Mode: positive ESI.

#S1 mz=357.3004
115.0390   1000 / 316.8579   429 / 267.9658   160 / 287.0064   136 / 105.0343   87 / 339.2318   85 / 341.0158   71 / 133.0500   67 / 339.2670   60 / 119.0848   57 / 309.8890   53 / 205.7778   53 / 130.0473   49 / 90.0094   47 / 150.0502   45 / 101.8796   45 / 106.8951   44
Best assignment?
Likely formula C21H40O4 ([M+H]+, ion C21H41O4+). Likely class: Fatty Acyls. (p = 0.93). Retention 17.8 min.
Fragment ions: 105.0343 C7H5O+; 115.0390 C5H7O3+; 119.0848 C9H11+; 133.0500 C5H9O4+

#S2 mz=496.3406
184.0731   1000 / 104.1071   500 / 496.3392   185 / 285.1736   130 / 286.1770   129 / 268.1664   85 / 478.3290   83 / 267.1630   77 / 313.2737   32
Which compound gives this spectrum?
[M+H]+ of LPC 16:0, C24H50NO7P (rule-based lipid annotation). Retention 18.2 min.
Fragment ions: 104.1071 C5H14NO+; 184.0731 C5H15NO4P+; 268.1664 C11H27NO4P+; 286.1770 C11H29NO5P+; 478.3290 C24H49NO6P+ (loss of H2O); 496.3392 C24H51NO7P+ precursor

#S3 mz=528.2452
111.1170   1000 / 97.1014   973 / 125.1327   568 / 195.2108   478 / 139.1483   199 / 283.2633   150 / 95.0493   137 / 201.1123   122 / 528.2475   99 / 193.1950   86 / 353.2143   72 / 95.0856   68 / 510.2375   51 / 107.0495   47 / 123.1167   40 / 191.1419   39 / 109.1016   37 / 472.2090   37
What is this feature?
The ion is best explained as C25H38NO11+. Retention 18.4 min.
Fragment ions: 95.0493 C6H7O+; 95.0856 C7H11+; 97.1014 C7H13+; 107.0495 C7H7O+; 111.1170 C8H15+; 125.1327 C9H17+; 139.1483 C10H19+; 193.1950 C14H25+; 195.2108 C14H27+; 201.1123 C10H17O4+; 528.2475 C25H38NO11+ precursor

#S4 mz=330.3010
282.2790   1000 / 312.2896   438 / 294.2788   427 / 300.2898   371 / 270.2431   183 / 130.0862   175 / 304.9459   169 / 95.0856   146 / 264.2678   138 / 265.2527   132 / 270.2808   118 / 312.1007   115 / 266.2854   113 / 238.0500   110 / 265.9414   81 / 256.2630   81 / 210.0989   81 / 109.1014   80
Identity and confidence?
Likely formula C19H39NO3 ([M+H]+, ion C19H40NO3+). (p = 0.84). Retention 20.8 min.
Fragment ions: 95.0856 C7H11+; 109.1014 C8H13+; 130.0862 C6H12NO2+; 256.2630 C16H34NO+ (loss of C3H6O2); 264.2678 C18H34N+ (loss of CH6O3); 265.2527 C18H33O+ (loss of CH7NO2); 266.2854 C18H36N+ (loss of CH2O2 + H2O); 270.2431 C16H32NO2+ (loss of C3H8O); 282.2790 C18H36NO+ (loss of CH4O2); 294.2788 C19H36NO+ (loss of 2 H2O); 300.2898 C18H38NO2+ (loss of CH2O); 312.2896 C19H38NO2+ (loss of H2O)

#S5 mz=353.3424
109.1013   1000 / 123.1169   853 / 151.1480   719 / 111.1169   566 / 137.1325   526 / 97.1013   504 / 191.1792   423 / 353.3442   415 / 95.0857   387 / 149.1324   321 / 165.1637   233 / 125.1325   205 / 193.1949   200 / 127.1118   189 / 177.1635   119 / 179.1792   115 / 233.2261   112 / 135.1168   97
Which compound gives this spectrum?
Likely formula C23H44O2 ([M+H]+, ion C23H45O2+). (p = 0.93). Retention 22.4 min.
Fragment ions: 95.0857 C7H11+; 97.1013 C7H13+; 109.1013 C8H13+; 111.1169 C8H15+; 123.1169 C9H15+; 125.1325 C9H17+; 127.1118 C8H15O+; 135.1168 C10H15+; 137.1325 C10H17+; 149.1324 C11H17+; 151.1480 C11H19+; 165.1637 C12H21+ (loss of C11H24O2); 177.1635 C13H21+ (loss of C10H24O2); 179.1792 C13H23+ (loss of C10H22O2); 191.1792 C14H23+ (loss of C9H22O2); 193.1949 C14H25+ (loss of C9H20O2); 353.3442 C23H45O2+ precursor

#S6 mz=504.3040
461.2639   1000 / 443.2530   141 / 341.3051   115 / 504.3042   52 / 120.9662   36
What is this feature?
C23H48NO7P, seen as [M+Na]+: LPE 18:0. Class: lysophosphatidylethanolamine. Retention 22.6 min.
Fragment ions: 341.3051 C21H41O3+ (loss of C2H7NNaO4P); 443.2530 C21H41NaO6P+ (loss of C2H7NO); 461.2639 C21H43NaO7P+ (loss of C2H5N); 504.3042 C23H48NNaO7P+ precursor

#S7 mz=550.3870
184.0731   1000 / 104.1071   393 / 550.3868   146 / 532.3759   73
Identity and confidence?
lysophosphatidylcholine; LPC 20:1; C28H56NO7P; [M+H]+. Retention 22.8 min.
Fragment ions: 104.1071 C5H14NO+; 184.0731 C5H15NO4P+; 532.3759 C28H55NO6P+ (loss of H2O); 550.3868 C28H57NO7P+ precursor

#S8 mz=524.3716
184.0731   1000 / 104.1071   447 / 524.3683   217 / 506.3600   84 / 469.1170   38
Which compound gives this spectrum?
Fragments are those of a lysophosphatidylcholine. Mass fits LPC 18:0, C26H54NO7P, as [M+H]+. The spectrum gives chain length, not branching or attachment site. Retention 23.2 min.
Fragment ions: 104.1071 C5H14NO+; 184.0731 C5H15NO4P+; 506.3600 C26H53NO6P+ (loss of H2O); 524.3683 C26H55NO7P+ precursor

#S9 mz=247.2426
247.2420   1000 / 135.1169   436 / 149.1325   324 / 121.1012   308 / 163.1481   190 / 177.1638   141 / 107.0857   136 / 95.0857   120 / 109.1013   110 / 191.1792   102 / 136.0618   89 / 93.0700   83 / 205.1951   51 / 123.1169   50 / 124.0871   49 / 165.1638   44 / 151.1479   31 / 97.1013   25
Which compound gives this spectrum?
Composition C18H31+; not identified further. (p = 1.00). Retention 23.2 min.
Fragment ions: 93.0700 C7H9+ (loss of C11H22); 95.0857 C7H11+ (loss of C11H20); 97.1013 C7H13+ (loss of C11H18); 107.0857 C8H11+ (loss of C10H20); 109.1013 C8H13+ (loss of C10H18); 121.1012 C9H13+ (loss of C9H18); 123.1169 C9H15+ (loss of C9H16); 135.1169 C10H15+ (loss of C8H16); 149.1325 C11H17+ (loss of C7H14); 151.1479 C11H19+ (loss of C7H12); 163.1481 C12H19+ (loss of C6H12); 165.1638 C12H21+ (loss of C6H10); 177.1638 C13H21+ (loss of C5H10); 191.1792 C14H23+ (loss of C4H8); 205.1951 C15H25+ (loss of C3H6); 247.2420 C18H31+ precursor

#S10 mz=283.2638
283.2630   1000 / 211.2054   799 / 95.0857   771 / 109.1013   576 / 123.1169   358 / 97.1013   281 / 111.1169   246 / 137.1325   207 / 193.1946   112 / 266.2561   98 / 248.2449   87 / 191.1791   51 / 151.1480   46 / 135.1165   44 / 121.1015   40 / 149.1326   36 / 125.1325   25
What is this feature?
Composition C18H35O2+; not identified further. (p = 1.00). Retention 24.1 min.
Fragment ions: 95.0857 C7H11+ (loss of C11H24O2); 97.1013 C7H13+ (loss of C11H22O2); 109.1013 C8H13+ (loss of C10H22O2); 111.1169 C8H15+ (loss of C10H20O2); 121.1015 C9H13+ (loss of C9H22O2); 123.1169 C9H15+ (loss of C9H20O2); 135.1165 C10H15+ (loss of C8H20O2); 137.1325 C10H17+ (loss of C8H18O2); 149.1326 C11H17+ (loss of C7H18O2); 151.1480 C11H19+ (loss of C7H16O2); 193.1946 C14H25+ (loss of C4H10O2); 211.2054 C14H27O+ (loss of C4H8O); 283.2630 C18H35O2+ precursor

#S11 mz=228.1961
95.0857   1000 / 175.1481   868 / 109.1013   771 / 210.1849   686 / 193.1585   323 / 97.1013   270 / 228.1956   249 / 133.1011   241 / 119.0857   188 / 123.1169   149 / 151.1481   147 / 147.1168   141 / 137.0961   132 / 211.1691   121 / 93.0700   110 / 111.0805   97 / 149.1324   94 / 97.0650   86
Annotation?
Composition C13H26NO2+; not identified further. Likely class: Fatty Acyls. (p = 1.00). Retention 24.4 min.
Fragment ions: 93.0700 C7H9+ (loss of C6H17NO2); 95.0857 C7H11+ (loss of C6H15NO2); 97.0650 C6H9O+ (loss of C7H17NO); 97.1013 C7H13+ (loss of C6H13NO2); 109.1013 C8H13+ (loss of C5H13NO2); 111.0805 C7H11O+ (loss of C6H15NO); 119.0857 C9H11+ (loss of C4H15NO2); 123.1169 C9H15+ (loss of C4H11NO2); 133.1011 C10H13+ (loss of C3H13NO2); 147.1168 C11H15+ (loss of C2H11NO2); 149.1324 C11H17+ (loss of C2H9NO2); 151.1481 C11H19+ (loss of C2H7NO2); 175.1481 C13H19+ (loss of 2 H2O + NH3); 193.1585 C13H21O+ (loss of H2O + NH3); 210.1849 C13H24NO+ (loss of H2O); 211.1691 C13H23O2+ (loss of NH3); 228.1956 C13H26NO2+ precursor

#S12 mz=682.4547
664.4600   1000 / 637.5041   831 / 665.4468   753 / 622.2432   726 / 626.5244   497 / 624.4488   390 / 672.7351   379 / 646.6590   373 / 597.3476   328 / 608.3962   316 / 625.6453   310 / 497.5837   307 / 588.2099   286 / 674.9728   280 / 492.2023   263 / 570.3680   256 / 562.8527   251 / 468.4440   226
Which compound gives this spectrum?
No confident match or formula. Retention 24.7 min.

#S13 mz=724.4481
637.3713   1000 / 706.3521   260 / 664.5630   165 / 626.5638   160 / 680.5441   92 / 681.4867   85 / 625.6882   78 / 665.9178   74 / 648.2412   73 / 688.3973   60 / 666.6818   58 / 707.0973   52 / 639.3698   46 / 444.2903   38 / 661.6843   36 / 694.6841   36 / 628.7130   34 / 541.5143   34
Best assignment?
Not annotated. Retention 25.0 min.

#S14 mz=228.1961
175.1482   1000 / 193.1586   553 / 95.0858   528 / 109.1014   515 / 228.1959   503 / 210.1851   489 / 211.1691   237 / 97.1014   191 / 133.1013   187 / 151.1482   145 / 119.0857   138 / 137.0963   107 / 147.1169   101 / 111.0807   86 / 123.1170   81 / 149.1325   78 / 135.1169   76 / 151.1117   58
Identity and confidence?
Composition C13H26NO2+; not identified further. Likely class: Fatty Acyls. (p = 1.00). Retention 25.6 min.
Fragment ions: 95.0858 C7H11+ (loss of C6H15NO2); 97.1014 C7H13+ (loss of C6H13NO2); 109.1014 C8H13+ (loss of C5H13NO2); 111.0807 C7H11O+ (loss of C6H15NO); 119.0857 C9H11+ (loss of C4H15NO2); 123.1170 C9H15+ (loss of C4H11NO2); 133.1013 C10H13+ (loss of C3H13NO2); 135.1169 C10H15+ (loss of C3H11NO2); 147.1169 C11H15+ (loss of C2H11NO2); 149.1325 C11H17+ (loss of C2H9NO2); 151.1117 C10H15O+ (loss of C3H11NO); 151.1482 C11H19+ (loss of C2H7NO2); 175.1482 C13H19+ (loss of 2 H2O + NH3); 193.1586 C13H21O+ (loss of H2O + NH3); 210.1851 C13H24NO+ (loss of H2O); 211.1691 C13H23O2+ (loss of NH3); 228.1959 C13H26NO2+ precursor

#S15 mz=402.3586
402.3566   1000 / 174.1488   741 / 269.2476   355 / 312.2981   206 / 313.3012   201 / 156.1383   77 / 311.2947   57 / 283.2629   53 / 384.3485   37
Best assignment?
Likely formula C23H47NO4 ([M+H]+, ion C23H48NO4+). (p = 0.94). Retention 26.2 min.
Fragment ions: 156.1383 C9H18NO+; 174.1488 C9H20NO2+; 269.2476 C17H33O2+ (loss of C6H15NO2); 283.2629 C18H35O2+ (loss of C5H13NO2); 311.2947 C20H39O2+ (loss of C3H9NO2); 384.3485 C23H46NO3+ (loss of H2O); 402.3566 C23H48NO4+ precursor

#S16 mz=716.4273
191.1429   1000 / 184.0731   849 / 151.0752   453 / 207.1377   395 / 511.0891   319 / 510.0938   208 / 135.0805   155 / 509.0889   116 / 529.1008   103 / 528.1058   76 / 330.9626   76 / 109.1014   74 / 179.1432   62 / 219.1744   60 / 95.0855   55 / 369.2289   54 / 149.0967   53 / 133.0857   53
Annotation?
phosphatidylcholine; PC 32:9; C40H62NO8P; [M+H]+. Retention 26.2 min.
Fragment ions: 95.0855 C7H11+; 109.1014 C8H13+; 135.0805 C9H11O+; 149.0967 C10H13O+; 151.0752 C9H11O2+; 179.1432 C12H19O+; 184.0731 C5H15NO4P+; 191.1429 C13H19O+; 207.1377 C13H19O2+; 219.1744 C15H23O+

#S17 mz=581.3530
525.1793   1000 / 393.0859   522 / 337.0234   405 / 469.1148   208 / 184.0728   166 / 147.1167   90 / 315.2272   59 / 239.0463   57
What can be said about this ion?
Unassigned. Retention 27.1 min.

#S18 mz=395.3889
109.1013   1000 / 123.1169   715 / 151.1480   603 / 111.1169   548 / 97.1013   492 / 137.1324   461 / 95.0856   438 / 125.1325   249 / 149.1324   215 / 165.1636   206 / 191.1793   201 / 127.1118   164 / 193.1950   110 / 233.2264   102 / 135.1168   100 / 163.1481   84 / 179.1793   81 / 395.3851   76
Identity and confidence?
Likely formula C26H50O2 ([M+H]+, ion C26H51O2+). (p = 0.81). Retention 27.6 min.
Fragment ions: 95.0856 C7H11+; 97.1013 C7H13+; 109.1013 C8H13+; 111.1169 C8H15+; 123.1169 C9H15+; 125.1325 C9H17+; 127.1118 C8H15O+; 135.1168 C10H15+; 137.1324 C10H17+; 149.1324 C11H17+; 151.1480 C11H19+; 163.1481 C12H19+; 165.1636 C12H21+; 179.1793 C13H23+; 191.1793 C14H23+; 193.1950 C14H25+; 395.3851 C26H51O2+ precursor

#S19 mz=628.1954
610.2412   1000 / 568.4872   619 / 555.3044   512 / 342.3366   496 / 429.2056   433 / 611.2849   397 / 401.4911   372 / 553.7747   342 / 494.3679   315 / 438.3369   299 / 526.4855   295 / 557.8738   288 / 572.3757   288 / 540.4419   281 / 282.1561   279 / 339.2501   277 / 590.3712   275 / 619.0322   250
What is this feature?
Unknown. Retention 28.2 min.

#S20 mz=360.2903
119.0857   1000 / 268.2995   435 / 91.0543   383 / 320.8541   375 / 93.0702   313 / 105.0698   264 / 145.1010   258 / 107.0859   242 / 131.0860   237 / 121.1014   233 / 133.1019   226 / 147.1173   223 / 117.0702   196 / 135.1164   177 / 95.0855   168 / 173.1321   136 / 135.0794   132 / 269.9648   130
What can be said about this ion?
Composition C23H38NO2+; not identified further. (p = 0.94). Retention 28.2 min.
Fragment ions: 91.0543 C7H7+; 93.0702 C7H9+; 95.0855 C7H11+; 105.0698 C8H9+; 107.0859 C8H11+; 117.0702 C9H9+; 119.0857 C9H11+; 121.1014 C9H13+; 131.0860 C10H11+; 133.1019 C10H13+; 135.1164 C10H15+; 145.1010 C11H13+; 147.1173 C11H15+; 173.1321 C13H17+ (loss of C10H21NO2)

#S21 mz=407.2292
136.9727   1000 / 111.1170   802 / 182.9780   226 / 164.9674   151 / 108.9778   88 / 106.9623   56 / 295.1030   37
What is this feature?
Likely formula C20H38O4S2 ([M+H]+, ion C20H39O4S2+). (p = 0.97). Retention 28.5 min.
Fragment ions: 106.9623 C2H3OS2+; 108.9778 C2H5OS2+; 111.1170 C8H15+; 136.9727 C3H5O2S2+; 164.9674 C4H5O3S2+; 182.9780 C4H7O4S2+
Ranked candidates for C20H38O4S2 [M+H]+: CCCCC(CC)COC(=O)CSSCC(=O)OCC(CC)CCCC, p=0.14; CC(C)CCCCCOC(=O)CSSCC(=O)OCCCCCC(C)C, p=0.12; octyl 2-[(2-octoxy-2-oxoethyl)disulfanyl]acetate, CCCCCCCCOC(=O)CSSCC(=O)OCCCCCCCC, p=0.06; not listed, p=0.68

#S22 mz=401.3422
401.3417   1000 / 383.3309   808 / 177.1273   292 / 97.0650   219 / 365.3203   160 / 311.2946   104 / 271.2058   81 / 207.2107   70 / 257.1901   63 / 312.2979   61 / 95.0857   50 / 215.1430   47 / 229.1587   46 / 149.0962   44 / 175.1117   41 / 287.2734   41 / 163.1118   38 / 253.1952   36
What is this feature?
[M+H]+ of C27H44O2. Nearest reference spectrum 7-alpha-hydroxy-4-cholesten-3-one, CC(C)CCCC(C)C1CCC2C3C(O)CC4=CC(=O)CCC4(C)C3CCC12C; the fit is partial, so an isomer is as likely. Could also be 7alpha-Hydroxy-4-cholesten-3-one (CC(C)CCCC(C)C1CCC2C3C(O)C=C4CC(=O)CCC4(C)C3CCC12C). Belongs to Steroids and steroid derivatives. Retention 28.6 min.
Fragment ions: 95.0857 C7H11+; 97.0650 C6H9O+; 149.0962 C10H13O+; 163.1118 C11H15O+; 175.1117 C12H15O+; 177.1273 C12H17O+; 207.2107 C15H27+ (loss of C12H18O2); 229.1587 C16H21O+ (loss of C11H24O); 257.1901 C18H25O+ (loss of C9H20O); 271.2058 C19H27O+ (loss of C8H18O); 287.2734 C21H35+ (loss of C6H10O2); 365.3203 C27H41+ (loss of 2 H2O); 383.3309 C27H43O+ (loss of H2O); 401.3417 C27H45O2+ precursor

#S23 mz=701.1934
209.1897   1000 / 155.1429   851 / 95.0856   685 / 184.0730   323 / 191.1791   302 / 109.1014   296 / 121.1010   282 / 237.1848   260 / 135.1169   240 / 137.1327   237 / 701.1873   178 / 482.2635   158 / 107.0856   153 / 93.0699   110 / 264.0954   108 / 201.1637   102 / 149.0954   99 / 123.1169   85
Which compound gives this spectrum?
Best formula C30H36O19 as [M+H]+; not identified further. Retention 29.4 min.
Fragment ions: 93.0699 C7H9+; 95.0856 C7H11+; 107.0856 C8H11+; 109.1014 C8H13+; 121.1010 C9H13+; 123.1169 C9H15+; 135.1169 C10H15+; 137.1327 C10H17+; 149.0954 C10H13O+; 155.1429 C10H19O+; 184.0730 C9H12O4+•; 191.1791 C14H23+; 201.1637 C15H21+; 209.1897 C14H25O+; 237.1848 C15H25O2+; 701.1873 C30H37O19+ precursor

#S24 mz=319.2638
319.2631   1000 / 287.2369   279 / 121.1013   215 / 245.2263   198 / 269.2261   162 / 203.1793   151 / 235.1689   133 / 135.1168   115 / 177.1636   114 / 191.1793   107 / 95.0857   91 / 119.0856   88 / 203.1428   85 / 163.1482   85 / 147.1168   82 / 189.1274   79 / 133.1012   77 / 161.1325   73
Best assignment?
C21H34O2, seen as [M+H]+: FA 20:4 methyl ester. Compound class: fatty acid ester. Retention 29.6 min.
Fragment ions: 95.0857 C7H11+; 119.0856 C9H11+; 121.1013 C9H13+ (loss of C12H22O2); 133.1012 C10H13+ (loss of C11H22O2); 135.1168 C10H15+ (loss of C11H20O2); 147.1168 C11H15+ (loss of C10H20O2); 161.1325 C12H17+ (loss of C9H18O2); 163.1482 C12H19+ (loss of C9H16O2); 177.1636 C13H21+ (loss of C8H14O2); 189.1274 C13H17O+ (loss of C8H18O); 191.1793 C14H23+ (loss of C7H12O2); 203.1428 C14H19O+ (loss of C7H16O); 203.1793 C15H23+ (loss of C6H12O2); 235.1689 C15H23O2+ (loss of C6H12); 245.2263 C18H29+ (loss of C3H6O2); 269.2261 C20H29+ (loss of CH6O2); 287.2369 C20H31O+ (loss of CH4O); 319.2631 C21H35O2+ precursor

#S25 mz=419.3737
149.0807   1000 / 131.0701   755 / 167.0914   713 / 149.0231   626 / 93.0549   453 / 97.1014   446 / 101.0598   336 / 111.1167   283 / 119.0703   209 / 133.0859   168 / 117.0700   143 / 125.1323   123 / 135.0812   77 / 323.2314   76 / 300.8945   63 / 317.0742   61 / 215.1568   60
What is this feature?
Likely formula C24H50O5 ([M+H]+, ion C24H51O5+). Likely class: Glycerolipids. (p = 0.91). Retention 30.1 min.
Fragment ions: 93.0549 C3H9O3+; 97.1014 C7H13+; 101.0598 C5H9O2+; 111.1167 C8H15+; 117.0700 C9H9+; 119.0703 C5H11O3+; 125.1323 C9H17+; 131.0701 C6H11O3+; 135.0812 C9H11O+; 149.0807 C6H13O4+; 167.0914 C6H15O5+
Ranked candidates for C24H50O5 [M+H]+: CC(C)CCCCCCCCCCCCCCCOCC(O)COCC(O)CO, p=0.17; CCCCCCC(C)CCCCCCCCCCOCC(O)COCC(O)CO, p=0.10; 3-(2-hydroxy-3-octadecoxypropoxy)propane-1,2-diol, CCCCCCCCCCCCCCCCCCOCC(O)COCC(O)CO, p=0.08; not listed, p=0.65

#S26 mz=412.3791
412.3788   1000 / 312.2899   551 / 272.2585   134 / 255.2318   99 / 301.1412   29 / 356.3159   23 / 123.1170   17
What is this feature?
Likely formula C25H49NO3 ([M+H]+, ion C25H50NO3+). Likely class: Fatty Acyls. (p = 0.88). Retention 31.5 min.
Fragment ions: 255.2318 C16H31O2+ (loss of C9H19NO); 272.2585 C16H34NO2+ (loss of C9H16O); 312.2899 C19H38NO2+ (loss of C6H12O); 356.3159 C21H42NO3+ (loss of C4H8); 412.3788 C25H50NO3+ precursor
Ranked candidates for C25H49NO3 [M+H]+: CCCCCCCCCCCCCC(=O)OCCN1C(C)(C)CC(O)CC1(C)C (in silico), p=0.18; not listed, p=0.82

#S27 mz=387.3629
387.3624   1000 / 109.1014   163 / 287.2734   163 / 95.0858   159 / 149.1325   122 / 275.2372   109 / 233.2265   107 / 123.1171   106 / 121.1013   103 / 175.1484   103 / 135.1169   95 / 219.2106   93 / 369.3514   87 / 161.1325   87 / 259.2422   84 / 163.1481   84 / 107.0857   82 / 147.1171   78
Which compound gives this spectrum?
Composition C27H47O+; not identified further. Likely class: Steroids and steroid derivatives. (p = 1.00). Retention 32.5 min.
Fragment ions: 95.0858 C7H11+; 107.0857 C8H11+; 109.1014 C8H13+; 121.1013 C9H13+; 123.1171 C9H15+; 135.1169 C10H15+; 147.1171 C11H15+; 149.1325 C11H17+; 161.1325 C12H17+; 163.1481 C12H19+; 175.1484 C13H19+; 219.2106 C16H27+ (loss of C11H20O); 233.2265 C17H29+ (loss of C10H18O); 259.2422 C19H31+ (loss of C8H16O); 275.2372 C19H31O+ (loss of C8H16); 287.2734 C21H35+ (loss of C6H12O); 369.3514 C27H45+ (loss of H2O); 387.3624 C27H47O+ precursor

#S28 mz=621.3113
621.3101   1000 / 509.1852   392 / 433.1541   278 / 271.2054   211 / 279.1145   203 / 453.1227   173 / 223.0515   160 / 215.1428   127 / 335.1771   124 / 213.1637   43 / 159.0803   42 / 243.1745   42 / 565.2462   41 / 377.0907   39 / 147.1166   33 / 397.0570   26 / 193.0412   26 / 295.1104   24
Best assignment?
Likely formula C33H50O7P2 ([M+H]+, ion C33H51O7P2+). Likely class: Benzene and substituted derivatives. (p = 0.96). Retention 34.2 min.
Fragment ions: 147.1166 C11H15+; 159.0803 C11H11O+; 213.1637 C16H21+; 215.1428 C15H19O+; 223.0515 C11H12O3P+; 243.1745 C17H23O+; 271.2054 C19H27O+; 279.1145 C15H20O3P+; 295.1104 C15H20O4P+; 335.1771 C19H28O3P+; 377.0907 C15H23O7P2+; 433.1541 C19H31O7P2+ (loss of C14H20); 453.1227 C21H27O7P2+ (loss of C12H24); 509.1852 C25H35O7P2+ (loss of C8H16); 565.2462 C29H43O7P2+ (loss of C4H8); 621.3101 C33H51O7P2+ precursor
Ranked candidates for C33H50O7P2 [M+H]+: CC(C)(C)c1ccc(OP2OCC3(CO2)COP(=O)(Oc2ccc(C(C)(C)C)cc2C(C)(C)C)OC3)c(C(C)(C)C)c1, p=0.30; CC(C)(C)c1ccc(OP2(=O)OCC3(CO2)COP(=O)(c2ccc(C(C)(C)C)cc2C(C)(C)C)OC3)c(C(C)(C)C)c1 (in silico), p=0.04; not listed, p=0.66

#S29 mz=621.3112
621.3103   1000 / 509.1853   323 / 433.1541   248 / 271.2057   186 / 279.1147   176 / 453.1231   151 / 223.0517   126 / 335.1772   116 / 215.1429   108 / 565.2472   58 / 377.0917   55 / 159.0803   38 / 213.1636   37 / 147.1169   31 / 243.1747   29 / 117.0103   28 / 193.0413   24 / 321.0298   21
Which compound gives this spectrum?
Likely formula C33H50O7P2 ([M+H]+, ion C33H51O7P2+). Likely class: Benzene and substituted derivatives. (p = 0.96). Retention 35.3 min.
Fragment ions: 147.1169 C11H15+; 159.0803 C11H11O+; 213.1636 C16H21+; 215.1429 C15H19O+; 223.0517 C11H12O3P+; 243.1747 C17H23O+; 271.2057 C19H27O+; 279.1147 C15H20O3P+; 335.1772 C19H28O3P+; 377.0917 C15H23O7P2+; 433.1541 C19H31O7P2+ (loss of C14H20); 453.1231 C21H27O7P2+ (loss of C12H24); 509.1853 C25H35O7P2+ (loss of C8H16); 565.2472 C29H43O7P2+ (loss of C4H8); 621.3103 C33H51O7P2+ precursor
Ranked candidates for C33H50O7P2 [M+H]+: CC(C)(C)c1ccc(OP2OCC3(CO2)COP(=O)(Oc2ccc(C(C)(C)C)cc2C(C)(C)C)OC3)c(C(C)(C)C)c1, p=0.30; CC(C)(C)c1ccc(OP2(=O)OCC3(CO2)COP(=O)(c2ccc(C(C)(C)C)cc2C(C)(C)C)OC3)c(C(C)(C)C)c1 (in silico), p=0.04; not listed, p=0.66

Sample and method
Organism: Homo sapiens
Acquired on: LTQ Orbitrap Velos
Study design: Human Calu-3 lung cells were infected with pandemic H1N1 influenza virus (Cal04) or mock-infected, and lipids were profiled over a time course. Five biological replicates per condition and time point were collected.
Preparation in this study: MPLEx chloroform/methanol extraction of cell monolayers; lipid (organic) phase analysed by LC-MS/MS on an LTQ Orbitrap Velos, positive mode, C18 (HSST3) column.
This injection: extract: MPLEx chloroform/methanol, organic phase (lipids); material: cultured lung cells, lipid extract; strain: Calu-3; method: lipidomics LC-MS/MS, positive mode, C18 column, LTQ Orbitrap Velos; time: 12 h; treatment: mock infection
Study: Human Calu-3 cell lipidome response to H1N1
